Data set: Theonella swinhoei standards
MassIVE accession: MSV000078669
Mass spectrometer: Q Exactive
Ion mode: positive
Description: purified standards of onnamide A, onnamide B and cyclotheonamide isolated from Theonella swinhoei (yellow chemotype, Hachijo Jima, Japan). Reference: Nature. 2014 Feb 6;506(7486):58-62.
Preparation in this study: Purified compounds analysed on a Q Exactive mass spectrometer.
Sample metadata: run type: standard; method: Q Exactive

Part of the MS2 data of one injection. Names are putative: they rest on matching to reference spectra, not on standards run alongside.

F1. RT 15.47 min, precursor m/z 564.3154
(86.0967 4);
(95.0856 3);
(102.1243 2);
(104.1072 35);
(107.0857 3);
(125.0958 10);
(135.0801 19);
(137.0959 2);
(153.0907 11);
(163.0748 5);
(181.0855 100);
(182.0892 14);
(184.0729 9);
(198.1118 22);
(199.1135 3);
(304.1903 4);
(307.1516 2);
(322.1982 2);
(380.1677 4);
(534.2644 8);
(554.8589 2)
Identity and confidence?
Not annotated.

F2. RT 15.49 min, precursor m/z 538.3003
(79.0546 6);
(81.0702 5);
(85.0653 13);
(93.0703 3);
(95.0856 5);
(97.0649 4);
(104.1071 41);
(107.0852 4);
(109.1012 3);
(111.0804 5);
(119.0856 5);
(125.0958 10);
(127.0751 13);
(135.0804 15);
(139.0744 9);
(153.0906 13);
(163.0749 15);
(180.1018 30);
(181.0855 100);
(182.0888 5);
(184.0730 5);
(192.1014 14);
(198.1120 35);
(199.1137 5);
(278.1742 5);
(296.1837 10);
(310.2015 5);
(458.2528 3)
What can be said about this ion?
The ion is C28H44NO9+. Class: Pyranodioxins. Confidence 0.92.
Fragment ions: 79.0546 C6H7+; 81.0702 C6H9+; 85.0653 C5H9O+; 95.0856 C7H11+; 97.0649 C6H9O+; 104.1071 C5H14NO+; 107.0852 C8H11+; 111.0804 C7H11O+; 119.0856 C9H11+; 125.0958 C8H13O+; 127.0751 C7H11O2+; 135.0804 C9H11O+; 153.0906 C9H13O2+; 163.0749 C10H11O2+; 180.1018 C10H14NO2+; 181.0855 C10H13O3+; 310.2015 C17H28NO4+

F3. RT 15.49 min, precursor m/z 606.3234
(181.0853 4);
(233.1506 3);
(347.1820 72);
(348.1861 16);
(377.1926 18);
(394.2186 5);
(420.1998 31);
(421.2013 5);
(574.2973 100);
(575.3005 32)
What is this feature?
Unassigned.

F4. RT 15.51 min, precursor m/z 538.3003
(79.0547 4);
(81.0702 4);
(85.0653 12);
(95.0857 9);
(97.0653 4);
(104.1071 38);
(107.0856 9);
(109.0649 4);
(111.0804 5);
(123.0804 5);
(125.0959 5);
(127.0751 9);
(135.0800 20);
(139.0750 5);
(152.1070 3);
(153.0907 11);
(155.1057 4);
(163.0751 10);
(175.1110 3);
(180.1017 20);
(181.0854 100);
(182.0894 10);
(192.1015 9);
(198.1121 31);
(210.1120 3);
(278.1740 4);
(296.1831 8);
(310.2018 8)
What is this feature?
The ion is C28H44NO9+. Class: Pyranodioxins. Confidence 0.92.
Fragment ions: 81.0702 C6H9+; 85.0653 C5H9O+; 95.0857 C7H11+; 104.1071 C5H14NO+; 107.0856 C8H11+; 111.0804 C7H11O+; 123.0804 C8H11O+; 125.0959 C8H13O+; 127.0751 C7H11O2+; 135.0800 C9H11O+; 139.0750 C8H11O2+; 153.0907 C9H13O2+; 163.0751 C10H11O2+; 180.1017 C10H14NO2+; 181.0854 C10H13O3+; 192.1015 C11H14NO2+; 198.1121 C10H16NO3+; 310.2018 C17H28NO4+

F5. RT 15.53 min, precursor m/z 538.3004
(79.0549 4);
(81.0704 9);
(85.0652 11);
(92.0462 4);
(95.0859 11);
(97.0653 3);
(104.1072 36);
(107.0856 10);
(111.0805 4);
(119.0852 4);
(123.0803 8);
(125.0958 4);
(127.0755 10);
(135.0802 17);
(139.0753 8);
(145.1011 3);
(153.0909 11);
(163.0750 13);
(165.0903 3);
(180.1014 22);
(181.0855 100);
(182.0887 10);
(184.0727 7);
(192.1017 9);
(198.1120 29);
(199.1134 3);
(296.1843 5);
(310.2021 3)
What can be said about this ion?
The ion is C28H44NO9+. Class: Pyranodioxins. Confidence 0.92.
Fragment ions: 79.0549 C6H7+; 81.0704 C6H9+; 85.0652 C5H9O+; 95.0859 C7H11+; 104.1072 C5H14NO+; 107.0856 C8H11+; 111.0805 C7H11O+; 123.0803 C8H11O+; 125.0958 C8H13O+; 127.0755 C7H11O2+; 135.0802 C9H11O+; 139.0753 C8H11O2+; 153.0909 C9H13O2+; 163.0750 C10H11O2+; 181.0855 C10H13O3+; 192.1017 C11H14NO2+

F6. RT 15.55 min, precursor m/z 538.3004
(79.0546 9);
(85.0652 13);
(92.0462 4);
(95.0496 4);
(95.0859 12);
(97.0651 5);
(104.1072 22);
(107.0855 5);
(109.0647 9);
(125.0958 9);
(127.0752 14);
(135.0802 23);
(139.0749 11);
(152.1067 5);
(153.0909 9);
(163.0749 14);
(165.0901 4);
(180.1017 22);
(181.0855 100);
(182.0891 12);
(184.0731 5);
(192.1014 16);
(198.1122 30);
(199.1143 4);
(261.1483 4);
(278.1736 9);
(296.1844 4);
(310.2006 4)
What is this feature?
The ion is C28H44NO9+. Class: Pyranodioxins. Confidence 0.92.
Fragment ions: 79.0546 C6H7+; 85.0652 C5H9O+; 95.0859 C7H11+; 97.0651 C6H9O+; 104.1072 C5H14NO+; 107.0855 C8H11+; 109.0647 C7H9O+; 125.0958 C8H13O+; 127.0752 C7H11O2+; 135.0802 C9H11O+; 139.0749 C8H11O2+; 152.1067 C9H14NO+; 153.0909 C9H13O2+; 163.0749 C10H11O2+; 180.1017 C10H14NO2+; 181.0855 C10H13O3+; 198.1122 C10H16NO3+; 261.1483 C16H21O3+

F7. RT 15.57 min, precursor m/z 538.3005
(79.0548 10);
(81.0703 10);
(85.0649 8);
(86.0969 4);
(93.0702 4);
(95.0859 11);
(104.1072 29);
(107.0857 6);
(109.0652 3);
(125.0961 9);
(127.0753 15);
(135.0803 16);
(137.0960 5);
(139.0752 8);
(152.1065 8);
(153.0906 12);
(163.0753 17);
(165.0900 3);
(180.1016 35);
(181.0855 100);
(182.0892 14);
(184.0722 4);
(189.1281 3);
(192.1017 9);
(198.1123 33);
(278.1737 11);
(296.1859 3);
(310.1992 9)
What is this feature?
The ion is C28H44NO9+. Class: Pyranodioxins. Confidence 0.92.
Fragment ions: 79.0548 C6H7+; 81.0703 C6H9+; 85.0649 C5H9O+; 95.0859 C7H11+; 104.1072 C5H14NO+; 107.0857 C8H11+; 125.0961 C8H13O+; 127.0753 C7H11O2+; 135.0803 C9H11O+; 137.0960 C9H13O+; 139.0752 C8H11O2+; 152.1065 C9H14NO+; 153.0906 C9H13O2+; 163.0753 C10H11O2+; 180.1016 C10H14NO2+; 181.0855 C10H13O3+; 192.1017 C11H14NO2+; 198.1123 C10H16NO3+

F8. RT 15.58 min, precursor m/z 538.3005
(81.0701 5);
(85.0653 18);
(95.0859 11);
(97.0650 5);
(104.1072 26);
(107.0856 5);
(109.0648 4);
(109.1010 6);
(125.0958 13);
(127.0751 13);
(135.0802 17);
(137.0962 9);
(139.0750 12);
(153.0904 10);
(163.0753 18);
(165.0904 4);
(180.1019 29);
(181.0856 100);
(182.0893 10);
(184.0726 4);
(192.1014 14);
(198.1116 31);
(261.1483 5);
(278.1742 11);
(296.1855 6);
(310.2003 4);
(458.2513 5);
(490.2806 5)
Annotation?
The ion is C28H44NO9+. Class: Pyranodioxins. Confidence 0.92.
Fragment ions: 81.0701 C6H9+; 85.0653 C5H9O+; 95.0859 C7H11+; 97.0650 C6H9O+; 104.1072 C5H14NO+; 107.0856 C8H11+; 109.0648 C7H9O+; 109.1010 C8H13+; 125.0958 C8H13O+; 127.0751 C7H11O2+; 135.0802 C9H11O+; 137.0962 C9H13O+; 139.0750 C8H11O2+; 163.0753 C10H11O2+; 180.1019 C10H14NO2+; 181.0856 C10H13O3+; 261.1483 C16H21O3+; 296.1855 C16H26NO4+; 490.2806 C27H40NO7+ (CH4O2 lost)

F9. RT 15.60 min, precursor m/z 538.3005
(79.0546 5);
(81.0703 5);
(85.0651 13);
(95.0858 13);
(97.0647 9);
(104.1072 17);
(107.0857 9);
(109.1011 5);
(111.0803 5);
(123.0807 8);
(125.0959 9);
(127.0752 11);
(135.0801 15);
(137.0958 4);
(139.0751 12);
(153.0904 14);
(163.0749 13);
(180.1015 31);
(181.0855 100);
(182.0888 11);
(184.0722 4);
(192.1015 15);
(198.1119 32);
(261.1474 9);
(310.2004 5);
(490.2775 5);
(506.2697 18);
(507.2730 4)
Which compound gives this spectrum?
The ion is C28H44NO9+. Class: Pyranodioxins. Confidence 0.92.
Fragment ions: 79.0546 C6H7+; 81.0703 C6H9+; 85.0651 C5H9O+; 95.0858 C7H11+; 97.0647 C6H9O+; 104.1072 C5H14NO+; 107.0857 C8H11+; 109.1011 C8H13+; 111.0803 C7H11O+; 123.0807 C8H11O+; 125.0959 C8H13O+; 127.0752 C7H11O2+; 135.0801 C9H11O+; 139.0751 C8H11O2+; 153.0904 C9H13O2+; 163.0749 C10H11O2+; 180.1015 C10H14NO2+; 181.0855 C10H13O3+; 192.1015 C11H14NO2+

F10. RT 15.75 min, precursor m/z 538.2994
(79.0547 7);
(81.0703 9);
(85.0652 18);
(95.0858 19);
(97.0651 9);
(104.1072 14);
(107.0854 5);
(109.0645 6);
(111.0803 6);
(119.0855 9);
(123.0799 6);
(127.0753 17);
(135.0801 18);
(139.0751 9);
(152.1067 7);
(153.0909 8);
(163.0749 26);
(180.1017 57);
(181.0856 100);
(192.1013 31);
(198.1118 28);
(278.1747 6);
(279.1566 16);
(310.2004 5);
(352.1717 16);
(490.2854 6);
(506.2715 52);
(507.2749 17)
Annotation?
The ion is C28H44NO9+. Class: Pyranodioxins. Confidence 0.92.
Fragment ions: 79.0547 C6H7+; 81.0703 C6H9+; 85.0652 C5H9O+; 95.0858 C7H11+; 97.0651 C6H9O+; 104.1072 C5H14NO+; 107.0854 C8H11+; 109.0645 C7H9O+; 111.0803 C7H11O+; 119.0855 C9H11+; 123.0799 C8H11O+; 127.0753 C7H11O2+; 135.0801 C9H11O+; 139.0751 C8H11O2+; 152.1067 C9H14NO+; 153.0909 C9H13O2+; 163.0749 C10H11O2+; 180.1017 C10H14NO2+; 181.0856 C10H13O3+; 278.1747 C16H24NO3+

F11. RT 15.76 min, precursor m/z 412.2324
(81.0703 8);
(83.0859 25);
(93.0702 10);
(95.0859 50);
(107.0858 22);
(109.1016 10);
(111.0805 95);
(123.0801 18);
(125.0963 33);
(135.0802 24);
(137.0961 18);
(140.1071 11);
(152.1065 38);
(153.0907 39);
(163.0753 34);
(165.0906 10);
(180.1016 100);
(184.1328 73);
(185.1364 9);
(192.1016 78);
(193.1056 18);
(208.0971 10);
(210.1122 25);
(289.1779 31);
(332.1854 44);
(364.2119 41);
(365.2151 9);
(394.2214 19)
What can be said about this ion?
The ion is C21H34NO7+. Confidence 0.98.
Fragment ions: 81.0703 C6H9+; 83.0859 C6H11+; 93.0702 C7H9+; 95.0859 C7H11+; 107.0858 C8H11+; 109.1016 C8H13+; 111.0805 C7H11O+; 123.0801 C8H11O+; 125.0963 C8H13O+; 135.0802 C9H11O+; 137.0961 C9H13O+; 140.1071 C8H14NO+; 152.1065 C9H14NO+; 153.0907 C9H13O2+; 163.0753 C10H11O2+; 165.0906 C10H13O2+; 180.1016 C10H14NO2+; 184.1328 C10H18NO2+; 192.1016 C11H14NO2+; 208.0971 C11H14NO3+; 210.1122 C11H16NO3+; 332.1854 C19H26NO4+ (C2H8O3 lost); 364.2119 C20H30NO5+ (CH4O2 lost)

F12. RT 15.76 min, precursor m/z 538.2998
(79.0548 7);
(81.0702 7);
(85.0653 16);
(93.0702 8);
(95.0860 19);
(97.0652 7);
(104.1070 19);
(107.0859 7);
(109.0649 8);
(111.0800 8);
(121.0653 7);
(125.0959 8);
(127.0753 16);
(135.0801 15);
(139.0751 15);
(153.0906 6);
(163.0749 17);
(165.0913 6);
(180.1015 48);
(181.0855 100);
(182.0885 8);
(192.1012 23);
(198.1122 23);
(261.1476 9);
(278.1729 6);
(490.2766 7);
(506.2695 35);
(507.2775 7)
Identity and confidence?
The ion is C28H44NO9+. Class: Pyranodioxins. Confidence 0.92.
Fragment ions: 79.0548 C6H7+; 81.0702 C6H9+; 85.0653 C5H9O+; 93.0702 C7H9+; 95.0860 C7H11+; 97.0652 C6H9O+; 104.1070 C5H14NO+; 107.0859 C8H11+; 109.0649 C7H9O+; 111.0800 C7H11O+; 121.0653 C8H9O+; 125.0959 C8H13O+; 127.0753 C7H11O2+; 135.0801 C9H11O+; 139.0751 C8H11O2+; 153.0906 C9H13O2+; 163.0749 C10H11O2+; 165.0913 C10H13O2+; 180.1015 C10H14NO2+; 181.0855 C10H13O3+; 198.1122 C10H16NO3+

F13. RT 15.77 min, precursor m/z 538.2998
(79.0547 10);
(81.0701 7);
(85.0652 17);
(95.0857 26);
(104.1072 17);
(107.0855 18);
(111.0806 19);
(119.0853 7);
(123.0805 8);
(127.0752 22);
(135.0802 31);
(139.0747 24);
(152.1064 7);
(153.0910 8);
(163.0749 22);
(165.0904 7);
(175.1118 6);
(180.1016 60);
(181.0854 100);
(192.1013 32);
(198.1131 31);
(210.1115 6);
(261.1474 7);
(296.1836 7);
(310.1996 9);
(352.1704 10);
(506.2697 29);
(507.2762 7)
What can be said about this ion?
The ion is C28H44NO9+. Class: Pyranodioxins. Confidence 0.92.
Fragment ions: 79.0547 C6H7+; 81.0701 C6H9+; 85.0652 C5H9O+; 95.0857 C7H11+; 104.1072 C5H14NO+; 107.0855 C8H11+; 111.0806 C7H11O+; 119.0853 C9H11+; 123.0805 C8H11O+; 127.0752 C7H11O2+; 135.0802 C9H11O+; 153.0910 C9H13O2+; 163.0749 C10H11O2+; 175.1118 C12H15O+; 180.1016 C10H14NO2+; 181.0854 C10H13O3+; 198.1131 C10H16NO3+

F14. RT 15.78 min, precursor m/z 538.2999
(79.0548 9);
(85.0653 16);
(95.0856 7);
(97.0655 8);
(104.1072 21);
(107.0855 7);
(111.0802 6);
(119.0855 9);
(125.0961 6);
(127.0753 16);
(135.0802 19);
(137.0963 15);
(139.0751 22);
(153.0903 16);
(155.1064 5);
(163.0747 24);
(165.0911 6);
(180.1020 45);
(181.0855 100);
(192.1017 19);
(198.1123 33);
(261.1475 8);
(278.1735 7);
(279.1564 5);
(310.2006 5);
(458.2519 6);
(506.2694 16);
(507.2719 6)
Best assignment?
The ion is C28H44NO9+. Class: Pyranodioxins. Confidence 0.92.
Fragment ions: 79.0548 C6H7+; 85.0653 C5H9O+; 95.0856 C7H11+; 97.0655 C6H9O+; 104.1072 C5H14NO+; 107.0855 C8H11+; 111.0802 C7H11O+; 119.0855 C9H11+; 125.0961 C8H13O+; 127.0753 C7H11O2+; 135.0802 C9H11O+; 137.0963 C9H13O+; 139.0751 C8H11O2+; 155.1064 C9H15O2+; 165.0911 C10H13O2+; 180.1020 C10H14NO2+; 181.0855 C10H13O3+; 192.1017 C11H14NO2+; 198.1123 C10H16NO3+

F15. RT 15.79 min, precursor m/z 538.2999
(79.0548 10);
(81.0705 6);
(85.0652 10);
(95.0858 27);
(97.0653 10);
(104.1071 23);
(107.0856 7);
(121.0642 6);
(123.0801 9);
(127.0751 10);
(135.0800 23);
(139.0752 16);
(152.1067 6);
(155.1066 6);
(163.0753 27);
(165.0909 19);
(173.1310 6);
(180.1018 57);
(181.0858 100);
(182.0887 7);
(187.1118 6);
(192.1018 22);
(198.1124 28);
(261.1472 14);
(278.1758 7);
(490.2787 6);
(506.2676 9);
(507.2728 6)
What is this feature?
The ion is C28H44NO9+. Class: Pyranodioxins. Confidence 0.92.
Fragment ions: 79.0548 C6H7+; 81.0705 C6H9+; 85.0652 C5H9O+; 95.0858 C7H11+; 97.0653 C6H9O+; 104.1071 C5H14NO+; 107.0856 C8H11+; 121.0642 C8H9O+; 123.0801 C8H11O+; 127.0751 C7H11O2+; 135.0800 C9H11O+; 139.0752 C8H11O2+; 152.1067 C9H14NO+; 155.1066 C9H15O2+; 163.0753 C10H11O2+; 165.0909 C10H13O2+; 180.1018 C10H14NO2+; 181.0858 C10H13O3+; 187.1118 C13H15O+; 192.1018 C11H14NO2+; 198.1124 C10H16NO3+; 278.1758 C16H24NO3+

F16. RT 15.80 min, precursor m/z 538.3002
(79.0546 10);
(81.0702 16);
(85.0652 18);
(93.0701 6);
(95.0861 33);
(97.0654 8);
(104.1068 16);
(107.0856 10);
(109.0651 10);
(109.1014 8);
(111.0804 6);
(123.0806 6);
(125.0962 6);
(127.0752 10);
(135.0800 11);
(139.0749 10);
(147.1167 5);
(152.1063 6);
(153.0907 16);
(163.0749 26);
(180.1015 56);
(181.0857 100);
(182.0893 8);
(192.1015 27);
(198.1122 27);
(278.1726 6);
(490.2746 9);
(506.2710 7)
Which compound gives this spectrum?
The ion is C28H44NO9+. Class: Pyranodioxins. Confidence 0.92.
Fragment ions: 79.0546 C6H7+; 81.0702 C6H9+; 85.0652 C5H9O+; 93.0701 C7H9+; 95.0861 C7H11+; 97.0654 C6H9O+; 104.1068 C5H14NO+; 107.0856 C8H11+; 109.0651 C7H9O+; 109.1014 C8H13+; 111.0804 C7H11O+; 123.0806 C8H11O+; 125.0962 C8H13O+; 127.0752 C7H11O2+; 135.0800 C9H11O+; 139.0749 C8H11O2+; 147.1167 C11H15+; 153.0907 C9H13O2+; 163.0749 C10H11O2+; 180.1015 C10H14NO2+; 181.0857 C10H13O3+; 192.1015 C11H14NO2+; 198.1122 C10H16NO3+

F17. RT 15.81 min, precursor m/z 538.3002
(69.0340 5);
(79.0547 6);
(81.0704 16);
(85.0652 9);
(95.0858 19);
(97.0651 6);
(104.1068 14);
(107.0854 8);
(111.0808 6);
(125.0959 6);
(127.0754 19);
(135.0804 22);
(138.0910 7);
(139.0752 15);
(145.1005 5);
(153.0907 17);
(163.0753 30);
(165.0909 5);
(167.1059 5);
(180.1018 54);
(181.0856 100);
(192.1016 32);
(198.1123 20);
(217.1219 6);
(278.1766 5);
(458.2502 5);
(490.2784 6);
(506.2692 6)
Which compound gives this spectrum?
The ion is C28H44NO9+. Class: Pyranodioxins. Confidence 0.92.
Fragment ions: 69.0340 C4H5O+; 79.0547 C6H7+; 81.0704 C6H9+; 85.0652 C5H9O+; 95.0858 C7H11+; 97.0651 C6H9O+; 104.1068 C5H14NO+; 107.0854 C8H11+; 111.0808 C7H11O+; 125.0959 C8H13O+; 127.0754 C7H11O2+; 135.0804 C9H11O+; 138.0910 C8H12NO+; 139.0752 C8H11O2+; 153.0907 C9H13O2+; 163.0753 C10H11O2+; 165.0909 C10H13O2+; 180.1018 C10H14NO2+; 181.0856 C10H13O3+; 192.1016 C11H14NO2+; 198.1123 C10H16NO3+; 217.1219 C14H17O2+; 278.1766 C16H24NO3+

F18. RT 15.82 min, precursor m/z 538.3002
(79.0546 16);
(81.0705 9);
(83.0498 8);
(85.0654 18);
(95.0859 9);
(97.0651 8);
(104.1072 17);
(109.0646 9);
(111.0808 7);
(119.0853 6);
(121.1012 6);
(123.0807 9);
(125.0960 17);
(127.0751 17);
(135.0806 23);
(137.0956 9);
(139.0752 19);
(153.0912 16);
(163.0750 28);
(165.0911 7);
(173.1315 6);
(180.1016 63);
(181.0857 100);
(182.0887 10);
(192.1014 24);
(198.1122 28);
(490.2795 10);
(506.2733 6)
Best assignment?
The ion is C28H44NO9+. Class: Pyranodioxins. Confidence 0.92.
Fragment ions: 79.0546 C6H7+; 81.0705 C6H9+; 83.0498 C5H7O+; 85.0654 C5H9O+; 95.0859 C7H11+; 97.0651 C6H9O+; 104.1072 C5H14NO+; 109.0646 C7H9O+; 111.0808 C7H11O+; 119.0853 C9H11+; 121.1012 C9H13+; 123.0807 C8H11O+; 125.0960 C8H13O+; 127.0751 C7H11O2+; 135.0806 C9H11O+; 137.0956 C9H13O+; 139.0752 C8H11O2+; 153.0912 C9H13O2+; 163.0750 C10H11O2+; 165.0911 C10H13O2+; 180.1016 C10H14NO2+; 181.0857 C10H13O3+; 198.1122 C10H16NO3+; 490.2795 C27H40NO7+ (CH4O2 lost)

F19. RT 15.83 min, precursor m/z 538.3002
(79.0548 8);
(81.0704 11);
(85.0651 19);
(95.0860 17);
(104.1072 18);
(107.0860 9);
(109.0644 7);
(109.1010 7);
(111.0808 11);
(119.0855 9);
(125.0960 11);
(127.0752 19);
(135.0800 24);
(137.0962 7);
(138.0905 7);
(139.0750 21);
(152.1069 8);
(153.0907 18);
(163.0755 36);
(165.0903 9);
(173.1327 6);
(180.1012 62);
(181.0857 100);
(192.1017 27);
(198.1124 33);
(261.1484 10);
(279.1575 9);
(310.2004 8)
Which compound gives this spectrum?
The ion is C28H44NO9+. Class: Pyranodioxins. Confidence 0.92.
Fragment ions: 79.0548 C6H7+; 81.0704 C6H9+; 85.0651 C5H9O+; 95.0860 C7H11+; 104.1072 C5H14NO+; 107.0860 C8H11+; 109.0644 C7H9O+; 109.1010 C8H13+; 111.0808 C7H11O+; 119.0855 C9H11+; 125.0960 C8H13O+; 127.0752 C7H11O2+; 135.0800 C9H11O+; 137.0962 C9H13O+; 139.0750 C8H11O2+; 152.1069 C9H14NO+; 153.0907 C9H13O2+; 163.0755 C10H11O2+; 173.1327 C13H17+; 181.0857 C10H13O3+; 192.1017 C11H14NO2+; 198.1124 C10H16NO3+; 261.1484 C16H21O3+

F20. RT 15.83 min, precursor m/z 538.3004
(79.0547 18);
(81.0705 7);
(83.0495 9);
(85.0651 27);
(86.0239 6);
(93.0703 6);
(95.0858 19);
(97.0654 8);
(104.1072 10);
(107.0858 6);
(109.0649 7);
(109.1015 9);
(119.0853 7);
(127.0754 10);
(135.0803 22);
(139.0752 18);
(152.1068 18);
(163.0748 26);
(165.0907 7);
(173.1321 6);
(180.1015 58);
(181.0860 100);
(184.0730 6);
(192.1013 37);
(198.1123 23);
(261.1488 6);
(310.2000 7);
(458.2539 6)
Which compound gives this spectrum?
The ion is C28H44NO9+. Class: Pyranodioxins. Confidence 0.92.
Fragment ions: 79.0547 C6H7+; 81.0705 C6H9+; 83.0495 C5H7O+; 85.0651 C5H9O+; 86.0239 C3H4NO2+; 93.0703 C7H9+; 95.0858 C7H11+; 97.0654 C6H9O+; 104.1072 C5H14NO+; 107.0858 C8H11+; 109.0649 C7H9O+; 109.1015 C8H13+; 119.0853 C9H11+; 127.0754 C7H11O2+; 135.0803 C9H11O+; 139.0752 C8H11O2+; 152.1068 C9H14NO+; 165.0907 C10H13O2+; 173.1321 C13H17+; 180.1015 C10H14NO2+; 181.0860 C10H13O3+; 198.1123 C10H16NO3+; 261.1488 C16H21O3+; 458.2539 C26H36NO6+ (C2H8O3 lost)

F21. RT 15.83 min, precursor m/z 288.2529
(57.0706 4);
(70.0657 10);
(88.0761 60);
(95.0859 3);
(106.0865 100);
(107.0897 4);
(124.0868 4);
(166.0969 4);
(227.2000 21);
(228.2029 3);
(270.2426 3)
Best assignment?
C16H33NO3, seen as [M+H]+. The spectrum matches Lauryl diethanolamide, CCCCCCCCCCCC(=O)N(CCO)CCO (MSI level 2). Chain isomers are possible. Class: Lipids and lipid-like molecules / Fatty Acyls.
Fragment ions: 57.0706 C4H9+; 70.0657 C4H8N+; 88.0761 C4H10NO+; 95.0859 C7H11+ (C9H23NO3 lost); 106.0865 C4H12NO2+ (C12H22O lost); 270.2426 C16H32NO2+ (H2O lost)

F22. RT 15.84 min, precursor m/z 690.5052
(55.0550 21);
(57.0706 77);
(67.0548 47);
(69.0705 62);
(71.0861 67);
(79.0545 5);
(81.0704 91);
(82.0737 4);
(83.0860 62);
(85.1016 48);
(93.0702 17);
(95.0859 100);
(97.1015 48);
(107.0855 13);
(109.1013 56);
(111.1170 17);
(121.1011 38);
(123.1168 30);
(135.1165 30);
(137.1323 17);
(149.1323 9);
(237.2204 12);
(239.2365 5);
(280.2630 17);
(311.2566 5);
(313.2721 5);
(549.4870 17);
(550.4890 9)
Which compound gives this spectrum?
Lipid PE 32:1 (C37H72NO8P, [M+H]+); chains and positions are not fixed. Confidence 0.97.
Fragment ions: 55.0550 C4H7+; 57.0706 C4H9+; 67.0548 C5H7+; 69.0705 C5H9+; 71.0861 C5H11+; 79.0545 C6H7+; 81.0704 C6H9+; 83.0860 C6H11+; 85.1016 C6H13+; 93.0702 C7H9+; 95.0859 C7H11+; 97.1015 C7H13+; 107.0855 C8H11+; 109.1013 C8H13+; 111.1170 C8H15+; 121.1011 C9H13+; 123.1168 C9H15+; 135.1165 C10H15+; 137.1323 C10H17+; 149.1323 C11H17+; 239.2365 C16H31O+; 280.2630 C18H34NO+; 549.4870 C35H65O4+ (C2H8NO4P lost)
